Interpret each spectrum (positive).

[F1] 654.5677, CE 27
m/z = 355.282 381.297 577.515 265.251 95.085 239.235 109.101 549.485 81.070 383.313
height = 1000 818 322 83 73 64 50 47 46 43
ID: Ion C39H76NO6+, likely [M+NH4]+ of C39H72O6; structure open. RT 770 s.
Fragment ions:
577.515 C37H69O4+ loss of C2H7NO2
549.485 C35H65O4+ loss of C4H11NO2
383.313 C23H43O4+
381.297 C23H41O4+
355.282 C21H39O4+
265.251 C18H33O+
239.235 C16H31O+
109.101 C8H13+
95.085 C7H11+
81.070 C6H9+

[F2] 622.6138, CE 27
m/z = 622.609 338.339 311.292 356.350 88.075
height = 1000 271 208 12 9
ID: Composition C40H80NO3+; not identified further. RT 759 s.
Fragment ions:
622.609 C40H80NO3+ (precursor)
356.350 C22H46NO2+
338.339 C22H44NO+
311.292 C20H39O2+

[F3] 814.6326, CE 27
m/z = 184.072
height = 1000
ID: Lipid PC 38:2 (C46H88NO8P, [M+H]+); chains and positions are not fixed. RT 782 s.
Fragment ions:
184.072 C5H15NO4P+

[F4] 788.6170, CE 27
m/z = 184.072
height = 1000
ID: Ion C44H87NO8P+, likely [M+H]+ of C44H86NO8P; structure open. RT 773 s.
Fragment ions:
184.072 C5H15NO4P+

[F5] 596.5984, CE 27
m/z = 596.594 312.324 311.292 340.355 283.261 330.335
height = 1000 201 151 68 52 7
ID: Composition C38H78NO3+; not identified further. RT 754 s.
Fragment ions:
596.594 C38H78NO3+ (precursor)
340.355 C22H46NO+
312.324 C20H42NO+
311.292 C20H39O2+
283.261 C18H35O2+

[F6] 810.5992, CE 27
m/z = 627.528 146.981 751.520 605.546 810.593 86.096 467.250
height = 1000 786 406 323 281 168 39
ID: Lipid PC 36:1 (C44H86NO8P, [M+Na]+); chains and positions are not fixed. Another ion of the same compound would help confirm this. RT 771 s.
Fragment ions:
810.593 C44H86NNaO8P+ (precursor)
751.520 C41H77NaO8P+ loss of C3H9N
146.981 C2H5NaO4P+
86.096 C5H12N+

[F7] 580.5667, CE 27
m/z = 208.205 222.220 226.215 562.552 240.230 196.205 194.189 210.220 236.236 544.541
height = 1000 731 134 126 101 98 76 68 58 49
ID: Composition C37H74NO3+; not identified further. Likely class: Sphingolipids. RT 750 s.
Fragment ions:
562.552 C37H72NO2+ loss of H2O
544.541 C37H70NO+ loss of 2 H2O
240.230 C15H30NO+
236.236 C16H30N+
226.215 C14H28NO+
222.220 C15H28N+
210.220 C14H28N+
208.205 C14H26N+
196.205 C13H26N+
194.189 C13H24N+

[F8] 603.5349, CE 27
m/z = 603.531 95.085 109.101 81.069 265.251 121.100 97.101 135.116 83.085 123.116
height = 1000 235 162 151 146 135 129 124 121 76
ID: Composition C39H71O4+; not identified further. Likely class: Glycerolipids. RT 754 s.
Fragment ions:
603.531 C39H71O4+ (precursor)
265.251 C18H33O+
135.116 C10H15+
123.116 C9H15+
121.100 C9H13+
109.101 C8H13+
97.101 C7H13+
95.085 C7H11+
83.085 C6H11+
81.069 C6H9+

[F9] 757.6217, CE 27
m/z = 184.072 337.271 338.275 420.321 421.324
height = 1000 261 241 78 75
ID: Ion C43H86N2O6P+, likely [M+H]+ of C43H85N2O6P; structure open. Likely class: Sphingolipids. RT 752 s.
Fragment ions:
420.321 C22H47NO4P+
337.271 C21H37O3+
184.072 C5H15NO4P+

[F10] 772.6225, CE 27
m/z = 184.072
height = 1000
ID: Lipid PC O-36:2 (C44H86NO7P, [M+H]+); chains and positions are not fixed. RT 773 s.
Fragment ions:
184.072 C5H15NO4P+

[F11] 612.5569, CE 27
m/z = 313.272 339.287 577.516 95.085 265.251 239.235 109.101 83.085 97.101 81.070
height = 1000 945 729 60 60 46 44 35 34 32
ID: Head-group and chain ions give diacylglycerol: DG 16:0_18:1, C37H70O5, [M+NH4]+. RT 748 s.
Fragment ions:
577.516 C37H69O4+ loss of H2O + NH3
339.287 C21H39O3+
313.272 C19H37O3+
265.251 C18H33O+
239.235 C16H31O+
109.101 C8H13+
95.085 C7H11+

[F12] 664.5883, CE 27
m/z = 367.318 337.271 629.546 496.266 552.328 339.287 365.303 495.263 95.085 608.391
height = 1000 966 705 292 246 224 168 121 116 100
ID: [M+NH4]+ of DG 18:2_20:1, C41H74O5 (rule-based lipid annotation). Double-bond positions are not determined. RT 756 s.
Fragment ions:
629.546 C41H73O4+ loss of H2O + NH3
367.318 C23H43O3+
365.303 C23H41O3+
339.287 C21H39O3+
337.271 C21H37O3+
95.085 C7H11+

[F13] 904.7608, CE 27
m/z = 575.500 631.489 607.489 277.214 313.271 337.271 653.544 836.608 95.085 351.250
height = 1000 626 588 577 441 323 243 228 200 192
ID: Best ion formula, uncertain: C55H102NO8+. RT 783 s.
Fragment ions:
631.489 C39H67O6+
607.489 C37H67O6+
575.500 C37H67O4+
351.250 C21H35O4+
337.271 C21H37O3+
313.271 C19H37O3+
277.214 C18H29O2+
95.085 C7H11+

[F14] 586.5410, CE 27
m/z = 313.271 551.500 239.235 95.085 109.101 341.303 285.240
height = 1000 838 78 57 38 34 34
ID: Lipid: DG 16:0_16:0 (C35H68O5, [M+NH4]+). The spectrum gives chain length, not branching or attachment site. RT 748 s.
Fragment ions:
551.500 C35H67O4+ loss of H2O + NH3
313.271 C19H37O3+
239.235 C16H31O+
95.085 C7H11+

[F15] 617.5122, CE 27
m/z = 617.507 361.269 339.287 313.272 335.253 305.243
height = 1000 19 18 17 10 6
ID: Composition C37H70NaO5+; not identified further. Likely class: Glycerolipids. RT 748 s.
Fragment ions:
617.507 C37H70NaO5+ (precursor)
361.269 C21H38NaO3+
335.253 C19H36NaO3+
313.272 C19H37O3+
305.243 C18H34NaO2+

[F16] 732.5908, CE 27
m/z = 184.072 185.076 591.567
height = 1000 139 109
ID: Composition C41H83NO7P+; not identified further. RT 763 s.
Fragment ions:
591.567 C39H75O3+ loss of C2H8NO4P
184.072 C5H15NO4P+

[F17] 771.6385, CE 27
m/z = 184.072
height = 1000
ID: Lipid: SM 39:2;O2 (C44H87N2O6P, [M+H]+). Only the total of carbons and double bonds is known. RT 769 s.
Fragment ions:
184.072 C5H15NO4P+

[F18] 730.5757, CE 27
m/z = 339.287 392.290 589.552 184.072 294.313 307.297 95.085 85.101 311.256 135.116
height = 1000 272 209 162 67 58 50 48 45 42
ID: Composition C41H81NO7P+; not identified further. Likely class: Glycerophospholipids. RT 748 s.
Fragment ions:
589.552 C39H73O3+ loss of C2H8NO4P
339.287 C21H39O3+
311.256 C19H35O3+
307.297 C21H39O+
294.313 C20H40N+
184.072 C5H15NO4P+
135.116 C10H15+
95.085 C7H11+
85.101 C6H13+

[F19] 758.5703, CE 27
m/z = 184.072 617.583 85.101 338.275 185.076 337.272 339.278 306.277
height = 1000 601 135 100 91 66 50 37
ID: Ion C42H81NO8P+, likely [M+H]+ of C42H80NO8P; structure open. Likely class: Glycerophospholipids. RT 756 s.
Fragment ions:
617.583 C41H77O3+ loss of CH4NO5P
337.272 C21H37O3+
184.072 C5H15NO4P+
85.101 C6H13+

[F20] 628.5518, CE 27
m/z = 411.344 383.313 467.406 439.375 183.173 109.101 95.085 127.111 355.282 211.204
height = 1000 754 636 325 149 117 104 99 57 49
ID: Level 3: TG 34:0 | C37H70O6 | [M+NH4]+. Only the total of carbons and double bonds is known. RT 759 s.
Fragment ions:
467.406 C29H55O4+ loss of C8H19NO2
439.375 C27H51O4+ loss of C10H23NO2
411.344 C25H47O4+
383.313 C23H43O4+
355.282 C21H39O4+
211.204 C14H27O+
183.173 C12H23O+
127.111 C8H15O+
109.101 C8H13+
95.085 C7H11+

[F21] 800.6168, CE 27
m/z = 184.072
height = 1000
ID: Ion C45H87NO8P+, likely [M+H]+ of C45H86NO8P; structure open. Likely class: Glycerophospholipids. RT 748 s.
Fragment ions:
184.072 C5H15NO4P+

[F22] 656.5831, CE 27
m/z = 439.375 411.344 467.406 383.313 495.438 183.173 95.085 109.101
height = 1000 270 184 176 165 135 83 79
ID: Lipid: TG 36:0 (C39H74O6, [M+NH4]+). Only the total of carbons and double bonds is known. RT 785 s.
Fragment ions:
495.438 C31H59O4+ loss of C8H19NO2
467.406 C29H55O4+ loss of C10H23NO2
439.375 C27H51O4+
411.344 C25H47O4+
383.313 C23H43O4+
183.173 C12H23O+
109.101 C8H13+
95.085 C7H11+

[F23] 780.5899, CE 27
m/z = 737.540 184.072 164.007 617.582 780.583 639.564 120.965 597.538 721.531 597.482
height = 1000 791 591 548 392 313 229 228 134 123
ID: Composition C43H84NNaO7P+; not identified further. Another ion of the same compound would help confirm this. RT 763 s.
Fragment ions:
780.583 C43H84NNaO7P+ (precursor)
737.540 C41H79NaO7P+ loss of C2H5N
639.564 C41H76NaO3+ loss of C2H8NO4P
164.007 C2H8NNaO4P+

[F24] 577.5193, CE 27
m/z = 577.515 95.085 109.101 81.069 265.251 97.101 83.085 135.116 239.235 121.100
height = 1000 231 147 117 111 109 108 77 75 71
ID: Composition C37H69O4+; not identified further. Likely class: Glycerolipids. RT 754 s.
Fragment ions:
577.515 C37H69O4+ (precursor)
265.251 C18H33O+
239.235 C16H31O+
135.116 C10H15+
121.100 C9H13+
109.101 C8H13+
97.101 C7H13+
95.085 C7H11+
83.085 C6H11+
81.069 C6H9+

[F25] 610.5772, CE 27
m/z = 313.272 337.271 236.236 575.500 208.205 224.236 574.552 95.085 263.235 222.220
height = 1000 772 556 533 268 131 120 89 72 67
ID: Composition C38H76NO4+; not identified further. RT 746 s.
Fragment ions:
574.552 C38H72NO2+ loss of 2 H2O
313.272 C19H37O3+
263.235 C18H31O+
236.236 C16H30N+
224.236 C15H30N+
222.220 C15H28N+
208.205 C14H26N+
95.085 C7H11+

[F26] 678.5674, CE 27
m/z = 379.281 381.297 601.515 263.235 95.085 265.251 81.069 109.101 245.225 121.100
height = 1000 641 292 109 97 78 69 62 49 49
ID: Ion C41H76NO6+, likely [M+NH4]+ of C41H72O6; structure open. RT 748 s.
Fragment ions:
601.515 C39H69O4+ loss of C2H7NO2
381.297 C23H41O4+
379.281 C23H39O4+
265.251 C18H33O+
263.235 C18H31O+
245.225 C18H29+
121.100 C9H13+
109.101 C8H13+
95.085 C7H11+
81.069 C6H9+

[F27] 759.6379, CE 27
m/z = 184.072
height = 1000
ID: Ion C43H88N2O6P+, likely [M+H]+ of C43H87N2O6P; structure open. RT 769 s.
Fragment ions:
184.072 C5H15NO4P+

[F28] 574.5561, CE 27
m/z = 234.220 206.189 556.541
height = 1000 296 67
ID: Composition C38H72NO2+; not identified further. RT 746 s.
Fragment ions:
556.541 C38H70NO+ loss of H2O
234.220 C16H28N+
206.189 C14H24N+

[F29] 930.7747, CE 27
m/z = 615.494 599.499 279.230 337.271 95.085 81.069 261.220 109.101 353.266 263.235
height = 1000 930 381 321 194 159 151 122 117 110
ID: Best ion formula, uncertain: C57H104NO8+. RT 756 s.
Fragment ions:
615.494 C39H67O5+
599.499 C39H67O4+
353.266 C21H37O4+
337.271 C21H37O3+
279.230 C18H31O2+
263.235 C18H31O+
261.220 C18H29O+
109.101 C8H13+
95.085 C7H11+
81.069 C6H9+

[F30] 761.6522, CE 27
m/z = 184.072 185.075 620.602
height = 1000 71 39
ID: SM 38:0;O2, C43H89N2O6P, [M+H]+; sphingomyelin by its class-specific fragments. RT 785 s.
Fragment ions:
184.072 C5H15NO4P+

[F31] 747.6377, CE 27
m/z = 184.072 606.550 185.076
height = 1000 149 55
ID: [M+H]+ of SM 37:0;O2, C42H87N2O6P (rule-based lipid annotation). Sum composition; the individual chains are not resolved. RT 758 s.
Fragment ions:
184.072 C5H15NO4P+

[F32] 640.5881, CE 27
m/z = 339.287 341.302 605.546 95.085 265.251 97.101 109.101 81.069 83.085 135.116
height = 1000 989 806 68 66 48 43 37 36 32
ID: Head-group and chain ions give diacylglycerol: DG 18:0_18:1, C39H74O5, [M+NH4]+. RT 778 s.
Fragment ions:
605.546 C39H73O4+ loss of H2O + NH3
341.302 C21H41O3+
339.287 C21H39O3+
265.251 C18H33O+
109.101 C8H13+
97.101 C7H13+
95.085 C7H11+

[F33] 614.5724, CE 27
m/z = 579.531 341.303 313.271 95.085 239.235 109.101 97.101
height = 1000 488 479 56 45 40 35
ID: Lipid: DG 16:0_18:0 (C37H72O5, [M+NH4]+). RT 777 s.
Fragment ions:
579.531 C37H71O4+ loss of H2O + NH3
341.303 C21H41O3+
313.271 C19H37O3+
239.235 C16H31O+
109.101 C8H13+
95.085 C7H11+

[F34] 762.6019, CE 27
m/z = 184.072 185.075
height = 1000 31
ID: PC 34:0, C42H84NO8P, [M+H]+; phosphatidylcholine by its class-specific fragments. Only the total of carbons and double bonds is known. RT 766 s.
Fragment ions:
184.072 C5H15NO4P+

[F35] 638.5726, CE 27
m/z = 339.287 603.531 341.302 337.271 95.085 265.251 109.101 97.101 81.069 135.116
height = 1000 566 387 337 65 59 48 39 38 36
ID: diacylglycerol; DG 36:2; C39H72O5; [M+NH4]+. RT 766 s.
Fragment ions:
603.531 C39H71O4+ loss of H2O + NH3
341.302 C21H41O3+
339.287 C21H39O3+
337.271 C21H37O3+
265.251 C18H33O+
109.101 C8H13+
95.085 C7H11+

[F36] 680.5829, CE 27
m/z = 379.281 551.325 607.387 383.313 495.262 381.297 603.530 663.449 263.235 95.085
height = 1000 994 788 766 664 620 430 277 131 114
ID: Ion C41H78NO6+, likely [M+NH4]+ of C41H74O6; structure open. RT 776 s.
Fragment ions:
603.530 C39H71O4+ loss of C2H7NO2
383.313 C23H43O4+
381.297 C23H41O4+
379.281 C23H39O4+
263.235 C18H31O+
95.085 C7H11+

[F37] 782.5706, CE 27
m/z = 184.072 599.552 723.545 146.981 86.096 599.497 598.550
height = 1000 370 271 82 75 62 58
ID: Composition C42H82NNaO8P+; not identified further. Another ion of the same compound would help confirm this. RT 770 s.
Fragment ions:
599.552 C37H76O3P+ loss of C5H6NNaO5
146.981 C2H5NaO4P+
86.096 C5H12N+

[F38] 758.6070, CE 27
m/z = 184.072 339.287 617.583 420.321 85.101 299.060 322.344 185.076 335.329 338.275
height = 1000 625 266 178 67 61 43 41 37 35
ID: Composition C43H85NO7P+; not identified further. Likely class: Glycerophospholipids. RT 777 s.
Fragment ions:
617.583 C41H77O3+ loss of C2H8NO4P
420.321 C22H47NO4P+
339.287 C21H39O3+
322.344 C22H44N+
184.072 C5H15NO4P+
85.101 C6H13+

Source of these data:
Organism: Helicoverpa armigera
MS platform: Thermo Fusion Tribrid Orbitrap
Treatment: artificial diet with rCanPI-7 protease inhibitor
Time: early response (0.5-6 h)
Material: whole larvae
Method: positive mode
Medium: artificial diet
This injection: sample source: Early
Project: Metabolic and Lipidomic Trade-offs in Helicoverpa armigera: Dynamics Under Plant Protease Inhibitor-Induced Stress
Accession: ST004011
